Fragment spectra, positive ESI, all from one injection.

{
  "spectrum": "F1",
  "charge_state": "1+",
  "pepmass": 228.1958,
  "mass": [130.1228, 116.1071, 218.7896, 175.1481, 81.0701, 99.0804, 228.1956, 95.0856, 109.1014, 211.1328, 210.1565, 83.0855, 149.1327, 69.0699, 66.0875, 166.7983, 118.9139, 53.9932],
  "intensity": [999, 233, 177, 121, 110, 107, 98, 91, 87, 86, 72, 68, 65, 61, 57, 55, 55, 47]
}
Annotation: Assigned ions: 130.1228 C7H16NO+, 116.1071 C6H14NO+. Composition C13H26NO2+; not identified further. RT = 1096 s

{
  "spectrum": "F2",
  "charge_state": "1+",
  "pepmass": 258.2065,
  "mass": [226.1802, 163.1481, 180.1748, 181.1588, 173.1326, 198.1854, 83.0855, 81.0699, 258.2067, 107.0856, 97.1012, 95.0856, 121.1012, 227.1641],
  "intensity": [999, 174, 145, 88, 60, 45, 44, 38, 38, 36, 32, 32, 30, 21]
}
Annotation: Fragment formulas: 226.1802 C13H24NO2+, 198.1854 C12H24NO+, 181.1588 C12H21O+, 180.1748 C12H22N+, 173.1326 C13H17+, 163.1481 C12H19+. Composition C14H28NO3+; not identified further. RT = 1072 s

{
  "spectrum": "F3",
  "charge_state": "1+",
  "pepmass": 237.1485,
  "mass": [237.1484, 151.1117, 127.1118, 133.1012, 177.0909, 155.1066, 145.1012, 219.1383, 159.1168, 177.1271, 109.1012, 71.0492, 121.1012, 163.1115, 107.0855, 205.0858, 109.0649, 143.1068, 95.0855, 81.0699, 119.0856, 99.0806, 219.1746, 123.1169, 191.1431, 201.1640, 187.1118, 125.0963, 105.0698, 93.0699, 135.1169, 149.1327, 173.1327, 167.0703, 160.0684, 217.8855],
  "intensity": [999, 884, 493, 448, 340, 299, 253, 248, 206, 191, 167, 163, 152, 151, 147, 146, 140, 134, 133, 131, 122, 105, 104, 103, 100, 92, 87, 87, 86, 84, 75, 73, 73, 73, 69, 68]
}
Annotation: Fragment formulas: 177.0909 C11H13O2+, 151.1117 C10H15O+, 133.1012 C10H13+, 127.1118 C8H15O+. Composition C14H21O3+; not identified further. RT = 1083 s

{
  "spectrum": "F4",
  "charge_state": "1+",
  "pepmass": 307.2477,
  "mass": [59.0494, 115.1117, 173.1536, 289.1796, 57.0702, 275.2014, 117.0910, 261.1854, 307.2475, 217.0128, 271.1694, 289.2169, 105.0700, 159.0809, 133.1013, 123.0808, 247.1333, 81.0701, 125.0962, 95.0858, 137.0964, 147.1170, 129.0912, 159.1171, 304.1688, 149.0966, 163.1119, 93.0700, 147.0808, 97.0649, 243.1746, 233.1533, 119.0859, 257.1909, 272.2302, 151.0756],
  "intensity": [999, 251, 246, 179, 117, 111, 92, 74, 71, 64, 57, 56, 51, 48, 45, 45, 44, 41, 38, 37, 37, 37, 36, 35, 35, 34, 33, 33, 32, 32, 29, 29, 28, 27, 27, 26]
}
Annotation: Ion C16H35O5+, likely [M+H]+ of C16H34O5; structure open. Likely class: Organooxygen compounds. RT = 1090 s.
Possible structures for C16H34O5 [M+H]+ (probability): 22% 3-[3-[3-(3-butoxypropoxy)propoxy]propoxy]propan-1-ol, CCCCOCCCOCCCOCCCOCCCO | 13% CCCCOCC(C)OCC(C)OCC(C)OCC(C)O | 65% none of these

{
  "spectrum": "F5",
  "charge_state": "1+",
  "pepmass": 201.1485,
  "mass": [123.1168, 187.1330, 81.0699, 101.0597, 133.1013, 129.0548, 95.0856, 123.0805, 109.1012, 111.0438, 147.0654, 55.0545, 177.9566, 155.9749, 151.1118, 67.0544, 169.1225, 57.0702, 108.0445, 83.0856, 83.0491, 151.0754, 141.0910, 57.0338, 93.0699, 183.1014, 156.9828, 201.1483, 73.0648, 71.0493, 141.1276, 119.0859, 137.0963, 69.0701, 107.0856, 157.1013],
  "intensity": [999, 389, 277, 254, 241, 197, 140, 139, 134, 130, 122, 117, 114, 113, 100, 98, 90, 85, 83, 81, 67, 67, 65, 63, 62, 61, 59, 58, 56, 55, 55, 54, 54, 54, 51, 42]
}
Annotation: Peaks explained: 187.1330 C10H19O3+, 123.1168 C9H15+, 81.0699 C6H9+. Composition C11H21O3+; not identified further. RT = 1048 s

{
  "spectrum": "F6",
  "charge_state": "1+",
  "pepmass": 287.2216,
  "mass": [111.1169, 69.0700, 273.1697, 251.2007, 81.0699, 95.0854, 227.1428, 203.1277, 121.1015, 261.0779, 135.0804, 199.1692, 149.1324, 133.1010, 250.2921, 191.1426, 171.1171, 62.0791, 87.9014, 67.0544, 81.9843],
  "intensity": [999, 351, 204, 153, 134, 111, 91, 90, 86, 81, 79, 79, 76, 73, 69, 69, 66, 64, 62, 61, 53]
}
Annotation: Fragment formulas: 251.2007 C16H27O2+, 203.1277 C10H19O4+, 111.1169 C8H15+, 95.0854 C7H11+, 81.0699 C6H9+, 69.0700 C5H9+. Ion C16H31O4+, likely [M+H]+ of C16H30O4; structure open. RT = 1063 s.
Possible structures for C16H30O4 [M+H]+ (probability): 36% 2,2,4-Trimethyl-1,3-pentadienol diisobutyrate, CC(C)C(=O)OCC(C)(C)C(OC(=O)C(C)C)C(C)C | 64% none of these

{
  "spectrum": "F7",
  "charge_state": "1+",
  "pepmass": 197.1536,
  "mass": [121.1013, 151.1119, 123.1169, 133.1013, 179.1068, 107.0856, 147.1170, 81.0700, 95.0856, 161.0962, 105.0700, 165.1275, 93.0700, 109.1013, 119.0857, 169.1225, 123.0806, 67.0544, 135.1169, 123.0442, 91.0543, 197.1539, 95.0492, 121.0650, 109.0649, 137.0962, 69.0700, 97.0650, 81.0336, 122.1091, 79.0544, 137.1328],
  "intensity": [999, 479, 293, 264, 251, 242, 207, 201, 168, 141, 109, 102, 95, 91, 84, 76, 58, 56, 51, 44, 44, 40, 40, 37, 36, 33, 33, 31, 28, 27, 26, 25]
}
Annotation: Composition C12H21O2+; not identified further. RT = 1049 s

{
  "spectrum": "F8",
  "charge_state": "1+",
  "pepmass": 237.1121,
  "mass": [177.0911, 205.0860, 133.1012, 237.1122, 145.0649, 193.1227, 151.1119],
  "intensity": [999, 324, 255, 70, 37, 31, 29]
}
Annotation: Fragments: 205.0860 C12H13O3+, 177.0911 C11H13O2+. Composition C13H17O4+; not identified further. RT = 1068 s

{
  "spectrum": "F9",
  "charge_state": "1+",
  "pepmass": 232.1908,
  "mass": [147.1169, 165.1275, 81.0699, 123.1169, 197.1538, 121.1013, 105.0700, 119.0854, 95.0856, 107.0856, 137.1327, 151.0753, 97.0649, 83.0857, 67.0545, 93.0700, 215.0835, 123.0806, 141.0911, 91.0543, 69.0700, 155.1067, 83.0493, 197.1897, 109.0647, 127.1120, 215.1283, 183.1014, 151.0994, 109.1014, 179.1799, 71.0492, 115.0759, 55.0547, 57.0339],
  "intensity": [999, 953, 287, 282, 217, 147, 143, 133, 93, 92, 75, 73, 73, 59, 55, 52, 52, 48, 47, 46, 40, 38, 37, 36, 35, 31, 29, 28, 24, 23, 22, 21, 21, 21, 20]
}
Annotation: Assigned ions: 165.1275 C11H17O+, 147.1169 C11H15+, 123.1169 C9H15+, 81.0699 C6H9+. Ion C12H26NO3+, likely [M+NH4]+ of C12H22O3; structure open. RT = 1050 s

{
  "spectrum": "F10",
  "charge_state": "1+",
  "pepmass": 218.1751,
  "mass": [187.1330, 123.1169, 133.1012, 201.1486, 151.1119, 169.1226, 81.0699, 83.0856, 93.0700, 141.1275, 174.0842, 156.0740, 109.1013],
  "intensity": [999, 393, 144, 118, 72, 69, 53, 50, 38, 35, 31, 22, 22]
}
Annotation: Fragment formulas: 201.1486 C11H21O3+, 187.1330 C10H19O3+, 133.1012 C10H13+, 123.1169 C9H15+. Composition C11H24NO3+; not identified further. Likely class: Fatty Acyls. RT = 1034 s

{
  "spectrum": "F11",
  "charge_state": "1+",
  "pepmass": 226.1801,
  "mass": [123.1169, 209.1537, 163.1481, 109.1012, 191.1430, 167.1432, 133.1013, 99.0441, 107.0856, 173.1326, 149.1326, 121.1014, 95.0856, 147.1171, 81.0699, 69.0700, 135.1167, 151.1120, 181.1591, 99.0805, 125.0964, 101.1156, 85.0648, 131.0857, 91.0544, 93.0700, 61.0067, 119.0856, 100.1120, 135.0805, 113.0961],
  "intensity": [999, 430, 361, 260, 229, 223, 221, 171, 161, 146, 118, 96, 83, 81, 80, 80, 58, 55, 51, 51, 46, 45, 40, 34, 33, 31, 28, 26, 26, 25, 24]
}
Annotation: Fragment formulas: 209.1537 C13H21O2+, 163.1481 C12H19+, 123.1169 C9H15+, 109.1012 C8H13+. Composition C13H24NO2+; not identified further. RT = 1036 s

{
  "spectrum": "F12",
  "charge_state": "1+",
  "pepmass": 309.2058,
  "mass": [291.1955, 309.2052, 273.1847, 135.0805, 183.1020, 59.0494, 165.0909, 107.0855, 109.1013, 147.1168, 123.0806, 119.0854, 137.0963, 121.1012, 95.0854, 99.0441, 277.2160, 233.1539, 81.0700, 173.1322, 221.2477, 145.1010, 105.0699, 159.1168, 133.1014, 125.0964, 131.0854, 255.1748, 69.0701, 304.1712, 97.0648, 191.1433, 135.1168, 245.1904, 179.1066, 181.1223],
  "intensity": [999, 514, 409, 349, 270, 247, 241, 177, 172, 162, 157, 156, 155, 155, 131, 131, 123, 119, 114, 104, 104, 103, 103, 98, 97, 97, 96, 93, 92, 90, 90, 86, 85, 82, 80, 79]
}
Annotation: Main product ions: 291.1955 C18H27O3+, 273.1847 C18H25O2+. Composition C18H29O4+; not identified further. RT = 1092 s

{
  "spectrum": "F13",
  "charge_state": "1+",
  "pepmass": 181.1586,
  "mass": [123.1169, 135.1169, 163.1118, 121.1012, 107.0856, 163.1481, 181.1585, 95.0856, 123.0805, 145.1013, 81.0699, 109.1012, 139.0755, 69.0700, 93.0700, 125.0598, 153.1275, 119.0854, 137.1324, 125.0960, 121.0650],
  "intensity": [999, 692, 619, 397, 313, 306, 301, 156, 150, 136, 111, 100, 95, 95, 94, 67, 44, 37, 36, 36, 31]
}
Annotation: Composition C12H21O+; not identified further. Another ion of the same compound would help confirm this. RT = 1036 s

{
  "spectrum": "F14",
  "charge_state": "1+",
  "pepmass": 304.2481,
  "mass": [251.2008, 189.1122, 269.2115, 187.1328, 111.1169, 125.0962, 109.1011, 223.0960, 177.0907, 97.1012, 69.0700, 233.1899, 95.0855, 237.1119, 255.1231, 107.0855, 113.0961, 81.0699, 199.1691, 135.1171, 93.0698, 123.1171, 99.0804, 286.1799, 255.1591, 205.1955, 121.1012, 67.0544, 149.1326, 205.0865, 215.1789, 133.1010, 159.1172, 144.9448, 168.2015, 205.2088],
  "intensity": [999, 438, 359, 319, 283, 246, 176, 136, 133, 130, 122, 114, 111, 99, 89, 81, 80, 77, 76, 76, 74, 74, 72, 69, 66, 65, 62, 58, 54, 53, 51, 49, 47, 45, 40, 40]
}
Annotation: Fragment formulas: 269.2115 C16H29O3+, 251.2008 C16H27O2+, 189.1122 C9H17O4+, 187.1328 C10H19O3+, 125.0962 C8H13O+, 111.1169 C8H15+. Ion C16H34NO4+, likely [M+NH4]+ of C16H30O4; structure open. RT = 1086 s

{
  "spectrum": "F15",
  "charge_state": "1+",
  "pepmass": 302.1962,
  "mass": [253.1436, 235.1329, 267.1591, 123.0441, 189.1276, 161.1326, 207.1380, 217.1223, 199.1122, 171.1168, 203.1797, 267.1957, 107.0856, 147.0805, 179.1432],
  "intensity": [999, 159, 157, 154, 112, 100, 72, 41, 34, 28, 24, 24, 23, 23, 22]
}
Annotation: Assigned ions: 267.1591 C15H23O4+, 253.1436 C14H21O4+, 235.1329 C14H19O3+. Ion C15H28NO5+, likely [M+NH4]+ of C15H24O5; structure open. RT = 1043 s

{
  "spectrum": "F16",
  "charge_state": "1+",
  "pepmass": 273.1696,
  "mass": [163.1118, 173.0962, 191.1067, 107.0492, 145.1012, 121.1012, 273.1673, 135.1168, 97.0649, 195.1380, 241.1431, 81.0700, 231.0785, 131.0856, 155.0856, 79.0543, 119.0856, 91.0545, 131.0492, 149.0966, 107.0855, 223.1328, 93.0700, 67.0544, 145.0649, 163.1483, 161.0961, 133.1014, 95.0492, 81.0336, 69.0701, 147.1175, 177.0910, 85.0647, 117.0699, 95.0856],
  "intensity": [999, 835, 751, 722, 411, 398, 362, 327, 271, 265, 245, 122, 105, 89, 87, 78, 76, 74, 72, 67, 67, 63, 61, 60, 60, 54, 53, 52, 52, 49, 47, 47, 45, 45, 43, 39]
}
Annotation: Main product ions: 191.1067 C12H15O2+, 173.0962 C12H13O+, 163.1118 C11H15O+. Ion C14H25O5+, likely [M+H]+ of C14H24O5; structure open. RT = 1039 s.
Possible structures for C14H24O5 [M+H]+ (probability): 18% dimethyl (E)-4-hydroxydodec-2-enedioate, COC(=O)C=CC(O)CCCCCCCC(=O)OC | 82% none of these

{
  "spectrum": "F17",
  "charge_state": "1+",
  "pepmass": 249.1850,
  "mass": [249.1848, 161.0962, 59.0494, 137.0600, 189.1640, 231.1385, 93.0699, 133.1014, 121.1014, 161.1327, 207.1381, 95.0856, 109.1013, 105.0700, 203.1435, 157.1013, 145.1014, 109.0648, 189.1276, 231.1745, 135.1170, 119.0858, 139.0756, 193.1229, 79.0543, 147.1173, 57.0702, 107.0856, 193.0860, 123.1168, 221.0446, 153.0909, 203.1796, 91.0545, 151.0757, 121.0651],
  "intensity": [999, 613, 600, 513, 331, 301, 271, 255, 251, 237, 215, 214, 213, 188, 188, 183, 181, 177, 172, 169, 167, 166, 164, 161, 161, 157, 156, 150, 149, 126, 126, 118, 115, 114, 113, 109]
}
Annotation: Peaks explained: 161.0962 C11H13O+, 59.0494 C3H7O+. Composition C16H25O2+; not identified further. RT = 1044 s

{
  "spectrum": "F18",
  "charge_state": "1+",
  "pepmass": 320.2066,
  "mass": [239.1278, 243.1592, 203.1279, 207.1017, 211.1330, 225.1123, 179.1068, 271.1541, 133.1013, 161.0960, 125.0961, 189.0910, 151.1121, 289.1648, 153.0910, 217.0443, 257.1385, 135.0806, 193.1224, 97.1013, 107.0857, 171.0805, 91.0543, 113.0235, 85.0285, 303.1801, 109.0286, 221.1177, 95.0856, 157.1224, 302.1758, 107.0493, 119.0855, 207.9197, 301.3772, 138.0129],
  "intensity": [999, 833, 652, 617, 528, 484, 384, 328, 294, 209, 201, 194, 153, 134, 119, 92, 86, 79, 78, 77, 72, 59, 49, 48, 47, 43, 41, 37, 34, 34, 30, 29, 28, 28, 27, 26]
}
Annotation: Main product ions: 243.1592 C13H23O4+, 239.1278 C13H19O4+, 207.1017 C12H15O3+, 203.1279 C10H19O4+. Ion C15H30NO6+, likely [M+NH4]+ of C15H26O6; structure open. RT = 1075 s

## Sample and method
Listed for the study as a whole: Synechococcus, environmental samples
MS platform: Q Exactive HF
Preparation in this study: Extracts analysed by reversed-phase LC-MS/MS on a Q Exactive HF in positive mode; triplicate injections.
This injection: method: positive mode LC-MS/MS, Q Exactive HF; material: algae extract
Data set: DOM Interlab-LCMS 2021 - Lab24
Tags: InterLab Study, DOM
Accession: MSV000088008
